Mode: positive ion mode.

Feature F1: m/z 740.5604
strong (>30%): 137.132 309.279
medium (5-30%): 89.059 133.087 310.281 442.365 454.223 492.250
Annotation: Ion C38H78NO12+, likely [M+NH4]+ of C38H74O12; structure open. Class: Fatty Acyls. Estimated probability 0.95. Eluted at 4.1 min.
Chance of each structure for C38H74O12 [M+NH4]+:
- CCCCCCCCC=CCCCCCCCC(=O)OCCOCCOCCOCCOCCOCCOCCOCCOCCOCCO (in silico), p=22%
- none of these, p=78%
Peak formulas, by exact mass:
- 89.059: C4H9O2+
- 137.132: C10H17+
- 309.279: C20H37O2+

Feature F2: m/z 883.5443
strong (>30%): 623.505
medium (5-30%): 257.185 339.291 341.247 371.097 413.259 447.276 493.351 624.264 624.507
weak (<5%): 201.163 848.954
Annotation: Ion C47H80O13P+, likely [M+H]+ of C47H79O13P; structure open. Class: Glycerophospholipids. Estimated probability 0.91. Eluted at 5.4 min.
Peak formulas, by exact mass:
- 339.291: C21H39O3+
- 447.276: C26H39O6+
- 493.351: C29H49O6+

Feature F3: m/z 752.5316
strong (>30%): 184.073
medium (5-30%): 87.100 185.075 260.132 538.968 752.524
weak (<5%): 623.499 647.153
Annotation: PC 34:5, C42H74NO8P, [M+H]+; phosphatidylcholine by its class-specific fragments. Eluted at 5.7 min.
Peak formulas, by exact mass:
- 184.073: C5H15NO4P+
- 752.524: precursor

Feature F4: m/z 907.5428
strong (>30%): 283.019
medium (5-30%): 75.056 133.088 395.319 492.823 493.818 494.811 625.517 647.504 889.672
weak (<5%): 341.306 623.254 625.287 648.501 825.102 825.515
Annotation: Ion C47H81NaO13P+, likely [M+Na]+ of C47H81O13P; structure open. Class: Glycerophospholipids. Estimated probability 0.92. Eluted at 5.7 min.
Peak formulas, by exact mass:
- 283.019: C6H13NaO9P+

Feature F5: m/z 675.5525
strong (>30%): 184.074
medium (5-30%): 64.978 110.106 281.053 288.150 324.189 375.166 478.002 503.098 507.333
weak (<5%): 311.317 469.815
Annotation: [M+H]+ of SM 32:1;O2, C37H75N2O6P (rule-based lipid annotation). Eluted at 5.8 min.
Peak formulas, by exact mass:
- 184.074: C5H15NO4P+

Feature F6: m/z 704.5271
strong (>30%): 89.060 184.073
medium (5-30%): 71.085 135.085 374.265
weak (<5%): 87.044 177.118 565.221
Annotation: Fragments are those of a phosphatidylcholine. Mass fits PC 30:1, C38H74NO8P, as [M+H]+. Eluted at 5.9 min.
Peak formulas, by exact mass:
- 71.085: C5H11+
- 87.044: C4H7O2+
- 184.073: C5H15NO4P+

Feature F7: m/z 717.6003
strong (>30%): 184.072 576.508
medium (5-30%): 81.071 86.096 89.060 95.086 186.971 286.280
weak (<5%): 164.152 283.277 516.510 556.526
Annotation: [M+H]+ of SM 35:1;O2, C40H81N2O6P (rule-based lipid annotation). Eluted at 6.3 min.
Peak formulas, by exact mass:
- 86.096: C5H12N+
- 95.086: C7H11+
- 184.072: C5H15NO4P+

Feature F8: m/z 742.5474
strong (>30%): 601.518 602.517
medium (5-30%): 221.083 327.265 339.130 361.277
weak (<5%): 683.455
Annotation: phosphatidylethanolamine; PE 36:3; C41H76NO8P; [M+H]+. Only the total of carbons and double bonds is known. Eluted at 6.5 min.
Peak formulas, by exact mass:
- 221.083: C15H11NO+•
- 601.518: C39H69O4+

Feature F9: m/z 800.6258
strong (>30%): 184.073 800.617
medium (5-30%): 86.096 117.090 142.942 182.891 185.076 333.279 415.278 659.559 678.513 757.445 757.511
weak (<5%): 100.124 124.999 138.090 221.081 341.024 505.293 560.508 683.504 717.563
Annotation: Ion formula C45H87NO8P+; adduct and structure open. Class: Glycerophospholipids. Estimated probability 1.00. Eluted at 6.7 min.
Peak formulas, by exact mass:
- 86.096: C5H12N+
- 184.073: C5H15NO4P+
- 333.279: C22H37O2+
- 659.559: C42H75O5+
- 800.617: precursor

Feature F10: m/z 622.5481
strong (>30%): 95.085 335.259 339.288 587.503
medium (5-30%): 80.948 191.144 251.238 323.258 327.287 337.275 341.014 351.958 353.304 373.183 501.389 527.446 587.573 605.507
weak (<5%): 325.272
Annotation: [M+NH4]+ of DG 35:3, C38H68O5 (rule-based lipid annotation). Eluted at 6.7 min.
Peak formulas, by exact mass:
- 95.085: C7H11+
- 191.144: C13H19O+
- 251.238: C17H31O+
- 323.258: C20H35O3+
- 327.287: C20H39O3+
- 335.259: C21H35O3+
- 337.275: C21H37O3+
- 339.288: C21H39O3+
- 353.304: C22H41O3+
- 527.446: C35H59O3+ (C3H13NO2 lost)
- 587.503: C38H67O4+ (H2O + NH3 lost)

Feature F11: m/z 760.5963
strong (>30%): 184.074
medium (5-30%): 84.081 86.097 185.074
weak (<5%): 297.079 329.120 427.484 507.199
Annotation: Ion formula C42H83NO8P+; adduct and structure open. Class: Glycerophospholipids. Estimated probability 0.99. Eluted at 6.8 min.
Peak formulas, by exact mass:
- 84.081: C5H10N+
- 86.097: C5H12N+
- 184.074: C5H15NO4P+

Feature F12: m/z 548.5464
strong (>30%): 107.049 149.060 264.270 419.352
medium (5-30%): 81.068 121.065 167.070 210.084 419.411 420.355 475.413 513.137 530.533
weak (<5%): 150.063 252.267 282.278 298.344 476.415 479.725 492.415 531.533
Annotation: Level 3: Cer 18:1;O2/18:0 | C36H71NO3 | [M+H-H2O]+. Eluted at 6.8 min.
Peak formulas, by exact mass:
- 107.049: C7H7O+
- 121.065: C8H9O+

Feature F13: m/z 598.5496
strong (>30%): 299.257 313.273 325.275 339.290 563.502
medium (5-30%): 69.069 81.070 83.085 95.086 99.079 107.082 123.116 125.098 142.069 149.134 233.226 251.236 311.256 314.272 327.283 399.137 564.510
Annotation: Ion C36H72NO5+, likely [M+NH4]+ of C36H68O5; structure open. Class: Glycerolipids. Estimated probability 0.95. Eluted at 6.9 min.
Peak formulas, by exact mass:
- 81.070: C6H9+
- 83.085: C6H11+
- 95.086: C7H11+
- 123.116: C9H15+
- 233.226: C17H29+
- 251.236: C17H31O+
- 299.257: C18H35O3+
- 313.273: C19H37O3+
- 325.275: C20H37O3+
- 339.290: C21H39O3+
- 563.502: C36H67O4+ (H2O + NH3 lost)

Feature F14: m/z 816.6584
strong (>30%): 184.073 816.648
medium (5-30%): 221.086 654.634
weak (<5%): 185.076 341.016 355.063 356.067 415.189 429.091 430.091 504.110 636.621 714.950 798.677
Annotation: phosphatidylcholine; PC 38:1; C46H90NO8P; [M+H]+. Eluted at 7.0 min.
Peak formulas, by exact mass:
- 184.073: C5H15NO4P+
- 816.648: precursor

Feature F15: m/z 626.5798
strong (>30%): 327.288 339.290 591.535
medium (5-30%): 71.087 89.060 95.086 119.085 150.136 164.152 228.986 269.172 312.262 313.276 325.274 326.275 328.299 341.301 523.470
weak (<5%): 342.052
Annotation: Head-group and chain ions give diacylglycerol: DG 17:0_18:1, C38H72O5, [M+NH4]+. Eluted at 7.1 min.
Peak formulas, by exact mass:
- 95.086: C7H11+
- 119.085: C9H11+
- 313.276: C22H35N+•
- 325.274: C20H37O3+
- 327.288: C20H39O3+
- 328.299: C23H38N+
- 339.290: C21H39O3+
- 523.470: C33H63O4+
- 591.535: C38H71O4+ (H2O + NH3 lost)

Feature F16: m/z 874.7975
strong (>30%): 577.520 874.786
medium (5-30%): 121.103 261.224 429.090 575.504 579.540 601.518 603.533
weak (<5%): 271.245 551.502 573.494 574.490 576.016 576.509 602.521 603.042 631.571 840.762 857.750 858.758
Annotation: Level 3: TG 52:3 | C55H100O6 | [M+NH4]+. Eluted at 8.0 min.
Peak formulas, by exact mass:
- 551.502: C35H67O4+
- 575.504: C37H67O4+
- 577.520: C37H69O4+
- 601.518: C39H69O4+
- 603.533: C39H71O4+
- 858.758: C54H100NO6+ (CH4 lost)
- 874.786: precursor

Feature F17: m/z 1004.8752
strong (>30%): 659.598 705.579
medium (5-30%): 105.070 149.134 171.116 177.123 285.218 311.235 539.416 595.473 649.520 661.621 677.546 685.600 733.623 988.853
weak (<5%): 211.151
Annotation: [M+NH4]+ of TG 62:8, C65H110O6 (rule-based lipid annotation). Eluted at 8.0 min.
Peak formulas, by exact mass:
- 105.070: C8H9+
- 171.116: C13H15+
- 311.235: C22H31O+
- 595.473: C39H63O4+
- 649.520: C43H69O4+
- 659.598: C43H79O4+
- 677.546: C45H73O4+
- 685.600: C44H79NO4+•
- 705.579: C47H77O4+
- 733.623: C45H83NO6+•

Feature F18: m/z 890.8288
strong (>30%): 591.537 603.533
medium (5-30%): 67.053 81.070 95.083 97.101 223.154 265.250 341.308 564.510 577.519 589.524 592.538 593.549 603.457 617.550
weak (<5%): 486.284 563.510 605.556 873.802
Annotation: Ion formula C56H108NO6+; adduct and structure open. Class: Glycerolipids. Estimated probability 1.00. Eluted at 8.1 min.
Peak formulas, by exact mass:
- 67.053: C5H7+
- 81.070: C6H9+
- 97.101: C7H13+
- 223.154: C10H23O5+
- 577.519: C37H69O4+
- 591.537: C38H71O4+
- 593.549: C38H73O4+
- 603.533: C39H71O4+
- 617.550: C40H73O4+

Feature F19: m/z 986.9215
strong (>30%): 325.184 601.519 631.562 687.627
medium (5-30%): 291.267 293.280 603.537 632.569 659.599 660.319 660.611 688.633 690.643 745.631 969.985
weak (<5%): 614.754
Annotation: Ion formula C63H120NO6+; adduct and structure open. Class: Glycerolipids. Estimated probability 1.00. Eluted at 8.3 min.
Peak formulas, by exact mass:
- 291.267: C20H35O+
- 601.519: C39H69O4+
- 603.537: C39H71O4+
- 631.562: C41H75O4+
- 632.569: C41H76O4+•
- 659.599: C43H79O4+
- 660.611: C39H82NO6+
- 687.627: C45H83O4+
- 688.633: C45H84O4+•
- 690.643: C44H84NO4+
- 745.631: C47H85O6+

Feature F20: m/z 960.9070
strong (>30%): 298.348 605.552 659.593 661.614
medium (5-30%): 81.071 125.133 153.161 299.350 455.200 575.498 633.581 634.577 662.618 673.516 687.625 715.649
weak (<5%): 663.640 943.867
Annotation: Ion formula C61H118NO6+; adduct and structure open. Class: Glycerolipids. Estimated probability 0.98. Eluted at 8.3 min.
Peak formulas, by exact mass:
- 81.071: C6H9+
- 125.133: C9H17+
- 298.348: C20H44N+
- 605.552: C39H73O4+
- 633.581: C41H77O4+
- 634.577: C40H76NO4+
- 659.593: C43H79O4+
- 661.614: C43H81O4+
- 687.625: C45H83O4+
- 715.649: C46H85NO4+•
- 943.867: C61H115O6+ (NH3 lost)

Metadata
Acquired on: 6560 Q-TOF LC/MS
Study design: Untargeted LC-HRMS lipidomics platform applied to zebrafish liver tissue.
Run type: pooled QC
Data set: Lipidomics of zebrafish liver tissues
